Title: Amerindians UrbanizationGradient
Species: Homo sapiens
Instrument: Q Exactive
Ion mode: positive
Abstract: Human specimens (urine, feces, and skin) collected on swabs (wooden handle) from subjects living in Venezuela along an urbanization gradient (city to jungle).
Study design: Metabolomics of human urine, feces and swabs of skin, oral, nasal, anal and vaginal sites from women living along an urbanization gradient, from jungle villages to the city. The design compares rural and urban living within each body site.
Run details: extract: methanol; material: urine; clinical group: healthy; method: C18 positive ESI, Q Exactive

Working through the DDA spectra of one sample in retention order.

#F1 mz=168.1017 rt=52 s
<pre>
m/z 69.070 intensiteit 4 C5H9+ loss of C4H5NO2
m/z 81.034 intensiteit 100 C5H5O+ loss of C4H9NO
m/z 81.070 intensiteit 3
m/z 84.960 intensiteit 5
m/z 96.081 intensiteit 5 C6H10N+ loss of C3H4O2
m/z 99.044 intensiteit 4
m/z 100.076 intensiteit 10 C5H10NO+ loss of C4H4O
m/z 107.086 intensiteit 3
m/z 109.029 intensiteit 13 C6H5O2+ loss of C3H9N
m/z 111.044 intensiteit 3
m/z 122.060 intensiteit 10 C7H8NO+ loss of C2H6O
m/z 122.097 intensiteit 6 C8H12N+ loss of CH2O2
m/z 123.080 intensiteit 3
m/z 124.039 intensiteit 4
m/z 124.076 intensiteit 7 C7H10NO+ loss of C2H4O
m/z 127.039 intensiteit 9
m/z 140.071 intensiteit 11 C7H10NO2+ loss of C2H4
m/z 142.086 intensiteit 12 C7H12NO2+ loss of C2H2
m/z 150.055 intensiteit 5
m/z 150.091 intensiteit 13 C9H12NO+ loss of H2O
m/z 151.087 intensiteit 3
m/z 168.102 intensiteit 29 precursor
</pre>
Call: The ion is C9H14NO2+.

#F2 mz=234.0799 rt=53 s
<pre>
m/z 58.996 intensiteit 8 C2H3S+
m/z 74.024 intensiteit 5 C2H4NO2+
m/z 84.081 intensiteit 30 C5H10N+
m/z 85.029 intensiteit 7 C4H5O2+
m/z 86.032 intensiteit 4
m/z 86.990 intensiteit 10 C3H3OS+
m/z 88.039 intensiteit 16 C3H6NO2+
m/z 105.001 intensiteit 12 C3H5O2S+
m/z 122.027 intensiteit 12 C3H8NO2S+
m/z 130.086 intensiteit 26 C6H12NO2+
m/z 136.040 intensiteit 6 C7H6NO2+ loss of C2H10O2S
m/z 142.069 intensiteit 18 C7H12NS+ loss of C2H4O4
m/z 164.038 intensiteit 4 C5H10NO3S+ loss of C4H6O
m/z 188.074 intensiteit 100 C8H14NO2S+ loss of CH2O2
m/z 189.077 intensiteit 4
m/z 215.996 intensiteit 6
m/z 234.080 intensiteit 10 precursor
</pre>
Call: Likely formula C9H15NO4S ([M+H]+, ion C9H16NO4S+). Likely class: Carboxylic acids and derivatives.
Ranked candidates for C9H15NO4S [M+H]+: O=C(O)C(CS)NC1(C(=O)O)CCCC1 (in silico) (0.14) | not listed (0.86)

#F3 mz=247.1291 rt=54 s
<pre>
m/z 67.055 intensiteit 6 C5H7+
m/z 70.029 intensiteit 32 C3H4NO+
m/z 72.081 intensiteit 11 C4H10N+
m/z 74.024 intensiteit 18 C2H4NO2+
m/z 84.045 intensiteit 12 C4H6NO+
m/z 86.097 intensiteit 100 C5H12N+
m/z 88.039 intensiteit 8 C3H6NO2+
m/z 91.054 intensiteit 15 C7H7+
m/z 102.055 intensiteit 6 C4H8NO2+
m/z 118.086 intensiteit 11 C5H12NO2+
m/z 128.018 intensiteit 8
m/z 129.066 intensiteit 7 C5H9N2O2+
m/z 130.050 intensiteit 19 C5H8NO3+
m/z 132.102 intensiteit 41 C6H14NO2+
m/z 134.060 intensiteit 6 C8H8NO+
m/z 136.076 intensiteit 6 C8H10NO+
m/z 155.118 intensiteit 11 C8H15N2O+ loss of C2H4O4
m/z 162.022 intensiteit 10
m/z 183.113 intensiteit 8 C9H15N2O2+ loss of CH2O2 + H2O
m/z 201.123 intensiteit 73 C9H17N2O3+ loss of CH2O2
m/z 229.119 intensiteit 6 C10H17N2O4+ loss of H2O
m/z 247.129 intensiteit 19 precursor
</pre>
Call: Likely formula C10H18N2O5 ([M+H]+, ion C10H19N2O5+).
Ranked candidates for C10H18N2O5 [M+H]+: beta-Aspartylleucine, CC(C)CC(NC(=O)CC(N)C(=O)O)C(=O)O (0.43) | Asp-Ile, CCC(C)C(NC(=O)C(N)CC(=O)O)C(=O)O (0.03) | not listed (0.54)

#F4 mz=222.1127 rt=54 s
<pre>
m/z 81.070 intensiteit 22 C6H9+
m/z 95.086 intensiteit 19 C7H11+
m/z 97.065 intensiteit 9 C6H9O+
m/z 120.081 intensiteit 14 C8H10N+
m/z 121.065 intensiteit 20 C8H9O+
m/z 123.081 intensiteit 32 C8H11O+ loss of C4H5NO2
m/z 126.022 intensiteit 11
m/z 126.055 intensiteit 12 C6H8NO2+ loss of C6H8O
m/z 135.092 intensiteit 11
m/z 141.091 intensiteit 18 C8H13O2+ loss of C4H3NO
m/z 143.071 intensiteit 10 C7H11O3+ loss of C5H5N
m/z 147.055 intensiteit 17
m/z 152.071 intensiteit 29 C8H10NO2+ loss of C4H6O
m/z 158.097 intensiteit 14 C11H12N+ loss of CH2O2 + H2O
m/z 163.075 intensiteit 11 C10H11O2+ loss of C2H5NO
m/z 175.087 intensiteit 14
m/z 176.072 intensiteit 10
m/z 176.107 intensiteit 100 C11H14NO+ loss of CH2O2
m/z 204.068 intensiteit 10
m/z 204.102 intensiteit 10 C12H14NO2+ loss of H2O
m/z 205.088 intensiteit 14
m/z 222.113 intensiteit 53 precursor
</pre>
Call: Likely formula C12H15NO3 ([M+H]+, ion C12H16NO3+).

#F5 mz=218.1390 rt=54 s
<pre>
m/z 56.050 intensiteit 17 C3H6N+
m/z 72.081 intensiteit 12 C4H10N+
m/z 84.045 intensiteit 34 C4H6NO+
m/z 93.070 intensiteit 13 C7H9+
m/z 100.076 intensiteit 45 C5H10NO+
m/z 101.060 intensiteit 15 C5H9O2+
m/z 119.086 intensiteit 24 C9H11+ loss of CH9NO4
m/z 121.065 intensiteit 18 C8H9O+ loss of C2H11NO3
m/z 124.112 intensiteit 20 C8H14N+ loss of C2H6O4
m/z 134.096 intensiteit 13 C9H12N+ loss of CH8O4
m/z 135.080 intensiteit 11 C9H11O+ loss of CH9NO3
m/z 136.112 intensiteit 14 C9H14N+ loss of CH6O4
m/z 140.071 intensiteit 16 C7H10NO2+ loss of C3H10O2
m/z 147.080 intensiteit 14 C10H11O+ loss of H9NO3
m/z 152.107 intensiteit 24 C9H14NO+ loss of CH6O3
m/z 154.086 intensiteit 14 C8H12NO2+ loss of C2H8O2
m/z 164.107 intensiteit 41 C10H14NO+ loss of 3 H2O
m/z 165.091 intensiteit 15 C10H13O2+ loss of 2 H2O + NH3
m/z 170.118 intensiteit 100 C9H16NO2+ loss of CH4O2
m/z 172.097 intensiteit 12 C8H14NO3+ loss of C2H6O
m/z 182.118 intensiteit 75 C10H16NO2+ loss of 2 H2O
m/z 200.128 intensiteit 97 C10H18NO3+ loss of H2O
</pre>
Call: The ion is C10H20NO4+.

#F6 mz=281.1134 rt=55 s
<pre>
m/z 70.029 intensiteit 26 C3H4NO+
m/z 74.024 intensiteit 9 C2H4NO2+
m/z 84.045 intensiteit 18 C4H6NO+
m/z 88.040 intensiteit 5 C3H6NO2+
m/z 100.076 intensiteit 4 C5H10NO+
m/z 101.071 intensiteit 4 C4H9N2O+
m/z 107.049 intensiteit 23 C7H7O+
m/z 120.081 intensiteit 99 C8H10N+
m/z 121.084 intensiteit 4
m/z 126.022 intensiteit 13
m/z 129.066 intensiteit 14 C5H9N2O2+
m/z 130.050 intensiteit 100 C5H8NO3+
m/z 132.045 intensiteit 7 C8H6NO+
m/z 147.077 intensiteit 11 C5H11N2O3+
m/z 152.071 intensiteit 13 C8H10NO2+
m/z 166.087 intensiteit 41 C9H12NO2+
m/z 202.084 intensiteit 17
m/z 218.082 intensiteit 5 C12H12NO3+ loss of CH5NO2
m/z 235.108 intensiteit 35 C12H15N2O3+ loss of CH2O2
m/z 236.093 intensiteit 7
m/z 264.090 intensiteit 10
m/z 281.113 intensiteit 15 precursor
</pre>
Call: Likely formula C13H16N2O5 ([M+H]+, ion C13H17N2O5+). Likely class: Carboxylic acids and derivatives.
Ranked candidates for C13H16N2O5 [M+H]+: 3-hydroxyphenylacetoylglutamine, NC(=O)CCC(NC(=O)Cc1cccc(O)c1)C(=O)O (0.10) | NC(=O)CCC(NC(=O)Cc1ccc(O)cc1)C(=O)O (in silico) (0.06) | not listed (0.84)

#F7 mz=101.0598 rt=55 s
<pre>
m/z 55.055 intensiteit 100 C4H7+ loss of CH2O2
m/z 56.050 intensiteit 7
m/z 59.050 intensiteit 61 C3H7O+ loss of C2H2O
m/z 73.011 intensiteit 6
m/z 83.049 intensiteit 17 C5H7O+ loss of H2O
m/z 101.060 intensiteit 27 precursor
</pre>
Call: The ion is C5H9O2+.

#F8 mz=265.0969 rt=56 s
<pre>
m/z 120.045 intensiteit 32 C7H6NO+
m/z 130.050 intensiteit 7
m/z 132.044 intensiteit 100 C8H6NO+
m/z 133.053 intensiteit 7
m/z 134.060 intensiteit 17 C8H8NO+
m/z 162.055 intensiteit 35 C9H8NO2+
m/z 172.039 intensiteit 6 C10H6NO2+ loss of C6H7N
m/z 190.050 intensiteit 8
m/z 247.087 intensiteit 87 C16H11N2O+ loss of H2O
m/z 248.090 intensiteit 5
m/z 265.097 intensiteit 24 precursor
</pre>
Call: Likely formula C16H12N2O2 ([M+H]+, ion C16H13N2O2+).
Ranked candidates for C16H12N2O2 [M+H]+: 2-(3-oxo-1,2-dihydroindol-2-yl)-1,2-dihydroindol-3-one, O=C1c2ccccc2NC1C1Nc2ccccc2C1=O (0.11) | 1-(3-oxo-1,2-dihydroindol-2-yl)-2H-indol-3-one, O=C1CN(C2Nc3ccccc3C2=O)c2ccccc21 (0.03) | not listed (0.86)

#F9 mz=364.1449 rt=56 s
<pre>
m/z 132.044 intensiteit 22 C8H6NO+
m/z 232.100 intensiteit 68 C16H12N2+•
m/z 233.107 intensiteit 100 C16H13N2+
m/z 234.111 intensiteit 7
m/z 247.087 intensiteit 96 C16H11N2O+
m/z 248.090 intensiteit 7
m/z 271.087 intensiteit 11 C18H11N2O+ loss of C6H7N
m/z 346.132 intensiteit 4
m/z 364.145 intensiteit 22 precursor
</pre>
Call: Likely formula C24H17N3O ([M+H]+, ion C24H18N3O+). Likely class: Indoles and derivatives.

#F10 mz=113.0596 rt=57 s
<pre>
m/z 67.055 intensiteit 21 C5H7+ loss of CH2O2
m/z 71.049 intensiteit 100 C4H7O+ loss of C2H2O
m/z 72.081 intensiteit 8
m/z 95.049 intensiteit 4 C6H7O+ loss of H2O
m/z 113.060 intensiteit 8 precursor
</pre>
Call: The ion is C6H9O2+. Possibly formed in the source.

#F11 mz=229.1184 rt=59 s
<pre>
m/z 70.065 intensiteit 9 C4H8N+
m/z 72.081 intensiteit 84 C4H10N+
m/z 84.045 intensiteit 73 C4H6NO+
m/z 85.029 intensiteit 4 C4H5O2+
m/z 86.097 intensiteit 11 C5H12N+
m/z 115.050 intensiteit 4 C4H7N2O2+
m/z 116.071 intensiteit 13 C5H10NO2+
m/z 118.086 intensiteit 57 C5H12NO2+
m/z 126.092 intensiteit 4
m/z 137.060 intensiteit 6 C8H9O2+ loss of C2H8N2O2
m/z 138.091 intensiteit 12 C8H12NO+ loss of C2H5NO3
m/z 141.102 intensiteit 4 C7H13N2O+ loss of C3H4O3
m/z 142.086 intensiteit 4
m/z 151.039 intensiteit 6 C8H7O3+ loss of C2H10N2O
m/z 155.118 intensiteit 16 C8H15N2O+ loss of C2H2O3
m/z 183.113 intensiteit 100 C9H15N2O2+ loss of CH2O2
m/z 211.108 intensiteit 8 C10H15N2O3+ loss of H2O
m/z 229.119 intensiteit 11 precursor
</pre>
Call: The ion is C10H17N2O4+.
Ranked candidates for C10H16N2O4 [M+H]+: Pyroglutamylvaline, CC(C)C(NC(=O)C1CCC(=O)N1)C(=O)O (0.29) | 3-(3,6-dioxo-5-propan-2-ylpiperazin-2-yl)propanoic acid, CC(C)C1NC(=O)C(CCC(=O)O)NC1=O (0.07) | not listed (0.64)

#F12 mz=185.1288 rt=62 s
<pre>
m/z 98.060 intensiteit 6 C5H8NO+ loss of C4H9NO
m/z 100.076 intensiteit 7 C5H10NO+ loss of C4H7NO
m/z 125.107 intensiteit 26 C7H13N2+ loss of C2H4O2
m/z 126.091 intensiteit 100 C7H12NO+ loss of C2H5NO
m/z 143.118 intensiteit 14 C7H15N2O+ loss of C2H2O
m/z 185.129 intensiteit 19 precursor
</pre>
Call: The ion is C9H17N2O2+.
